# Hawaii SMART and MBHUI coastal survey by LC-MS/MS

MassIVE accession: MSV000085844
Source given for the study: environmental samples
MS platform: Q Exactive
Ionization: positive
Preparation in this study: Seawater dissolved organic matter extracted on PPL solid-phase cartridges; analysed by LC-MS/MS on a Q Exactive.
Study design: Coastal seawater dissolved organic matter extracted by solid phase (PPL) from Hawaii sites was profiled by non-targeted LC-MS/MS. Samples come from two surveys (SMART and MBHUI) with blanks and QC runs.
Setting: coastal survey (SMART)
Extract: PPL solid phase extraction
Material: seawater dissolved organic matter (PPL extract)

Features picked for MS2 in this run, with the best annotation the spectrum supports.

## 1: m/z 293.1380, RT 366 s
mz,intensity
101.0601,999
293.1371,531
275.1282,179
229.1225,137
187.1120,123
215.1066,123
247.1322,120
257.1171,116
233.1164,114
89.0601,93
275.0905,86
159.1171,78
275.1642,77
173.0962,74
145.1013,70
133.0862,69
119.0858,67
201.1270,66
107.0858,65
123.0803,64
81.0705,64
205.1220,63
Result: Unassigned.

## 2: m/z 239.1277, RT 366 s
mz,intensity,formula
221.1172,999,C13H17O3+
137.0962,964,C9H13O+
239.1269,910,C13H19O4+ (precursor)
125.0962,873,C8H13O+
85.0290,842,C4H5O2+
179.1066,825,C11H15O2+
107.0859,596,C8H11+
161.0961,568,C11H13O+
95.0860,552,C7H11+
193.1223,533,C12H17O2+
97.0653,454,C6H9O+
163.0753,454,C10H11O2+
203.1065,407,C13H15O2+
133.1013,356,C10H13+
175.1116,355,C12H15O+
139.0755,335,C8H11O2+
119.0857,296,C9H11+
123.0807,296,C8H11O+
121.0651,290,C8H9O+
93.0704,286,C7H9+
221.1517,273,
109.0651,268,C7H9O+
Result: Ion C13H19O4+, likely [M+H]+ of C13H18O4; structure open.

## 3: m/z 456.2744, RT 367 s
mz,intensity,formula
438.2640,999,C27H36NO4+
258.1852,474,C17H24NO+
456.2747,451,C27H38NO5+ (precursor)
420.2533,307,C27H34NO3+
274.1800,244,C17H24NO2+
402.2427,147,C27H32NO2+
257.1776,72,
110.0968,55,C7H12N+
248.2012,54,C16H26NO+
189.0910,34,
288.1952,33,
270.1859,31,
163.0753,29,
412.2842,27,
256.1693,24,
394.2744,24,
378.2060,19,
149.0961,17,
295.1343,16,
376.2650,16,
98.0969,15,
403.1770,14,
Result: The ion is C27H38NO5+.

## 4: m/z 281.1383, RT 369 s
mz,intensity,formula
263.1284,999,C15H19O4+
281.1377,985,C15H21O5+ (precursor)
217.1225,893,C14H17O2+
235.1329,797,C14H19O3+
245.1533,634,
263.1644,615,
221.1168,614,C13H17O3+
203.1062,604,C13H15O2+
245.1172,591,C15H17O3+
175.1120,519,C12H15O+
217.1575,440,
123.0806,436,C8H11O+
189.1277,418,C13H17O+
171.1170,401,C13H15+
119.0856,385,C9H11+
133.1013,375,C10H13+
135.0804,357,C9H11O+
161.0960,356,C11H13O+
179.1066,345,C11H15O2+
93.0703,345,C7H9+
107.0859,345,C8H11+
105.0703,319,C8H9+
Result: Ion C15H21O5+, likely [M+H]+ of C15H20O5; structure open.

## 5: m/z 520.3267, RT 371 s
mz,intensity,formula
110.0968,999,C7H12N+
520.3289,957,C29H46NO7+ (precursor)
484.3066,174,C29H42NO5+
502.3185,162,C29H44NO6+
150.1278,144,C10H16N+
98.0969,113,C6H12N+
93.0705,73,C7H9+
135.0808,69,C9H11O+
428.3181,50,C27H42NO3+
109.0654,42,C7H9O+
105.0705,38,
107.0860,37,
91.0549,37,
81.0705,34,
107.0499,34,
82.0658,32,
145.1014,32,
79.0550,29,
187.1130,29,
446.3275,24,
137.0599,24,
121.0653,24,
Result: The ion is C29H46NO7+.

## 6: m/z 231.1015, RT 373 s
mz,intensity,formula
189.0547,999,C11H9O3+
131.0493,202,C9H7O+
231.1002,189,C14H15O3+ (precursor)
203.0702,81,C12H11O3+
213.0904,66,
161.0597,44,C10H9O2+
185.0958,43,C13H13O+
157.1013,41,C12H13+
185.1321,37,
159.0446,35,
171.1171,33,
161.0955,32,
213.1258,32,
171.0804,31,
143.0851,30,
121.1014,27,
203.1432,26,
189.1271,26,
145.1016,23,
171.0442,22,
107.0860,22,
93.0705,21,
Result: The ion is C14H15O3+. Likely class: Coumarins and derivatives.

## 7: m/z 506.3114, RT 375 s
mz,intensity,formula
110.0967,999,C7H12N+
506.3113,909,C28H44NO7+ (precursor)
488.3005,207,C28H42NO6+
93.0703,53,C7H9+
432.3106,46,C26H42NO4+
470.2898,42,C28H40NO5+
478.3159,34,
81.0705,28,
82.0657,28,
152.1434,26,
180.1382,24,
91.0547,22,
136.1120,19,
108.0811,15,
121.0651,14,
151.0753,14,
460.3042,12,
150.1277,12,
414.2998,12,
95.0496,11,
79.0548,10,
Result: Best ion formula, uncertain: C28H44NO7+.

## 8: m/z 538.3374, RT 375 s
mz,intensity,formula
538.3379,999,C29H48NO8+ (precursor)
110.0968,564,C7H12N+
520.3274,175,C29H46NO7+
450.3220,112,C26H44NO5+
502.3150,56,
93.0704,48,C7H9+
144.1017,38,C7H14NO2+
81.0706,26,C6H9+
432.3123,26,C26H42NO4+
95.0498,21,
95.0860,21,
180.1384,21,
82.0657,20,
151.0753,18,
484.3052,18,
121.0652,17,
91.0546,17,
136.1126,16,
154.1226,15,
105.0705,15,
79.0549,15,
109.0651,15,
Result: The ion is C29H48NO8+.

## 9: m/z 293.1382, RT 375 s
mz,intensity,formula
101.0601,999,C5H9O2+
293.1372,154,C16H21O5+ (precursor)
275.1281,74,C16H19O4+
233.1174,63,C14H17O3+
229.1227,63,C15H17O2+
275.1642,57,
187.1118,56,C13H15O+
247.1331,55,C15H19O3+
215.1068,53,C14H15O2+
133.1011,40,C10H13+
257.1174,38,
205.1223,38,
119.0857,33,
81.0704,33,
137.0598,32,
173.0960,32,
275.0911,32,
201.1272,32,
257.1535,31,
145.1010,29,
107.0858,29,
159.1169,28,
Result: The ion is C16H21O5+.

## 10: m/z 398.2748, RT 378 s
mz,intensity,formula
131.0704,999,C6H11O3+
117.0912,145,C6H13O2+
103.0757,115,C5H11O2+
175.1330,57,C9H19O3+
381.2487,45,C18H37O8+
189.1122,37,
115.0757,31,
363.1807,24,
345.1697,20,
363.1423,16,
317.1749,15,
233.1750,14,
85.0653,12,
247.1536,12,
117.0551,10,
Result: Ion C18H40NO8+, likely [M+NH4]+ of C18H36O8; structure open.
Ranked candidates for C18H36O8 [M+NH4]+: CC(O)COC(C)COC(C)COC(C)COC(C)COC(C)C(=O)O (in silico): 0.14; CC(O)COC(C)COC(C)COC(C)C(=O)OC(C)COC(C)CO: 0.05; something else: 0.81

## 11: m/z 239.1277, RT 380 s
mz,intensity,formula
221.1173,999,C13H17O3+
125.0963,900,C8H13O+
179.1066,789,C11H15O2+
239.1270,780,C13H19O4+ (precursor)
137.0961,779,C9H13O+
85.0290,761,C4H5O2+
107.0859,579,C8H11+
161.0960,574,C11H13O+
95.0860,549,C7H11+
163.0753,505,C10H11O2+
193.1223,475,C12H17O2+
221.1522,436,
133.1013,435,C10H13+
139.0754,416,C8H11O2+
175.1118,400,C12H15O+
203.1067,395,C13H15O2+
97.0653,387,C6H9O+
119.0857,325,C9H11+
151.1119,290,C10H15O+
121.0650,289,C8H9O+
109.1015,274,C8H13+
153.0911,272,C9H13O2+
Result: Ion C13H19O4+, likely [M+H]+ of C13H18O4; structure open.

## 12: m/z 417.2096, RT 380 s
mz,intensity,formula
417.2095,999,C18H34NaO9+ (precursor)
345.1884,891,C15H30NaO7+
273.1672,422,C12H26NaO5+
95.0850,21,
399.1819,20,
119.0848,20,
121.1006,18,
102.0544,18,
107.0849,17,
121.0646,16,
338.2116,16,
147.0796,16,
171.1161,16,
197.1646,16,
117.0543,15,
109.0644,14,
159.1164,14,
133.1008,13,
241.1223,13,
287.1459,13,
353.1733,13,
153.0904,13,
Result: Ion C18H34NaO9+, likely [M+Na]+ of C18H34O9; structure open. Likely class: Carboxylic acids and derivatives.
Ranked candidates for C18H34O9 [M+Na]+: O=C(O)CCOCCCOCCCOCCCOCCCOCCC(=O)O (in silico): 0.15; C=CCOCCOCCOCCOCCOCCOCCOCCC(=O)O: 0.08; something else: 0.77

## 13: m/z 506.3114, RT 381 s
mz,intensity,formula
110.0968,999,C7H12N+
506.3116,931,C28H44NO7+ (precursor)
488.3007,199,C28H42NO6+
93.0704,56,C7H9+
432.3111,46,C26H42NO4+
478.3163,40,C27H44NO6+
470.2902,37,
82.0658,32,
81.0705,31,
152.1434,29,
91.0548,24,
180.1383,22,
136.1121,20,
121.0651,16,
108.0812,15,
95.0496,15,
150.1277,13,
414.3002,13,
151.0755,12,
460.3055,12,
95.0735,12,
79.0549,10,
Result: Best ion formula, uncertain: C28H44NO7+.

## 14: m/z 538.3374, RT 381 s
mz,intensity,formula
538.3383,999,C29H48NO8+ (precursor)
110.0968,425,C7H12N+
144.1021,166,C7H14NO2+
520.3287,150,C29H46NO7+
450.3199,102,
502.3262,46,
93.0703,38,C7H9+
81.0705,36,C6H9+
126.0917,36,C7H12NO+
123.0809,35,C8H11O+
151.0753,30,C9H11O2+
109.0653,28,C7H9O+
95.0859,28,C7H11+
108.0813,27,C7H10N+
95.0496,27,C6H7O+
161.0967,25,C11H13O+
98.0970,23,C6H12N+
107.0859,23,C8H11+
82.0657,23,C5H8N+
91.0547,22,C7H7+
135.0805,22,C9H11O+
97.0655,20,C6H9O+
Result: Best ion formula, uncertain: C29H48NO8+.

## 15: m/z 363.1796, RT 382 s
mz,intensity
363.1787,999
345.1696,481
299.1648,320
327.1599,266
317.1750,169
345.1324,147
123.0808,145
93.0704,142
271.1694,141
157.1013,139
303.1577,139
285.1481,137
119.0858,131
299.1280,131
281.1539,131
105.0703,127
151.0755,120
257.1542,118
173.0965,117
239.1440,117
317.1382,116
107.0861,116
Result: Unassigned.

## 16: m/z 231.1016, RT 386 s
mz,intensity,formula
189.0547,999,C11H9O3+
231.1007,603,C14H15O3+ (precursor)
213.0905,223,C14H13O2+
131.0494,209,C9H7O+
189.0907,180,C12H13O2+
185.0959,100,C13H13O+
185.1325,100,
213.1265,99,
161.0961,97,C11H13O+
143.0854,87,C11H11+
157.1012,86,C12H13+
171.1167,82,
171.0804,75,C12H11O+
189.1279,66,
133.0647,63,C9H9O+
203.0706,62,C12H11O3+
145.1011,61,C11H13+
203.1062,54,C13H15O2+
173.0962,51,C12H13O+
161.0600,48,C10H9O2+
131.0858,46,C10H11+
107.0856,45,C8H11+
Result: The ion is C14H15O3+. Likely class: Coumarins and derivatives.

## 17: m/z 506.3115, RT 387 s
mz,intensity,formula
506.3119,999,C28H44NO7+ (precursor)
110.0968,865,C7H12N+
488.3008,176,C28H42NO6+
93.0703,52,C7H9+
470.2906,42,C28H40NO5+
98.0968,35,C6H12N+
81.0704,31,
152.1433,27,
478.3156,26,
432.3088,25,
180.1380,25,
82.0658,23,
136.1116,21,
151.0754,19,
133.0648,16,
91.0546,16,
121.0651,15,
108.0810,15,
135.0807,14,
145.1013,14,
79.0548,13,
95.0860,13,
Result: Best ion formula, uncertain: C28H44NO7+.

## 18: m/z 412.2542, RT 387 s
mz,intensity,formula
131.0704,999,C6H11O3+
103.0758,145,C5H11O2+
117.0913,111,C6H13O2+
175.1329,46,C9H19O3+
412.2520,40,C18H38NO9+ (precursor)
377.1573,40,
189.1123,29,
331.1538,28,
367.2693,25,
115.0757,24,
349.1644,23,
395.1681,23,
359.1871,22,
359.1494,20,
85.0654,19,
331.1908,17,
265.1639,17,
377.2014,17,
133.1009,17,
313.1431,15,
341.1752,14,
93.0703,14,
Result: Ion C18H38NO9+, likely [M+NH4]+ of C18H34O9; structure open.

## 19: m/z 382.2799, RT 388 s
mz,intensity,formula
115.0757,999,C6H11O2+
117.0913,264,C6H13O2+
97.0653,248,C6H9O+
131.0705,183,C6H11O3+
132.0738,88,
175.1330,78,C9H19O3+
347.1859,55,
173.1177,54,C9H17O3+
231.1596,46,
347.1487,41,
319.1546,33,
329.1751,32,
103.0759,31,
365.1588,29,
87.0811,26,
301.1797,25,
233.1744,23,
365.1968,21,
75.0446,21,
329.1384,21,
301.1439,17,
283.1695,16,
Result: Ion C18H40NO7+, likely [M+NH4]+ of C18H36O7; structure open. Likely class: Organooxygen compounds.
Ranked candidates for C18H36O7 [M+NH4]+: CC(O)COC(C)COC(C)COC(C)COC(C)COCC1CO1 (in silico): 0.07; CC(O)COC(C)COCC(C)OCC(C)OCC1COC(C)(C)O1: 0.04; CC(=O)COCC(C)OCC(C)OCC(C)OCC(C)OCC(C)O (in silico): 0.03; something else: 0.86

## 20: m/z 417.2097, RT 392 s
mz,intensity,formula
417.2089,999,C18H34NaO9+ (precursor)
345.1885,849,C15H30NaO7+
273.1672,408,C12H26NaO5+
192.1749,33,
145.1011,18,
95.0859,18,
399.1802,17,
287.1469,16,
121.1012,16,
135.0804,16,
81.0704,15,
133.1014,14,
119.0857,14,
107.0859,14,
121.0650,12,
381.0960,12,
93.0704,11,
215.1252,11,
102.0552,11,
97.0651,10,
123.0810,10,
149.0965,10,
Result: Ion C18H34NaO9+, likely [M+Na]+ of C18H34O9; structure open. Likely class: Carboxylic acids and derivatives.
Ranked candidates for C18H34O9 [M+Na]+: O=C(O)CCOCCCOCCCOCCCOCCCOCCC(=O)O (in silico): 0.15; C=CCOCCOCCOCCOCCOCCOCCOCCC(=O)O: 0.08; something else: 0.77
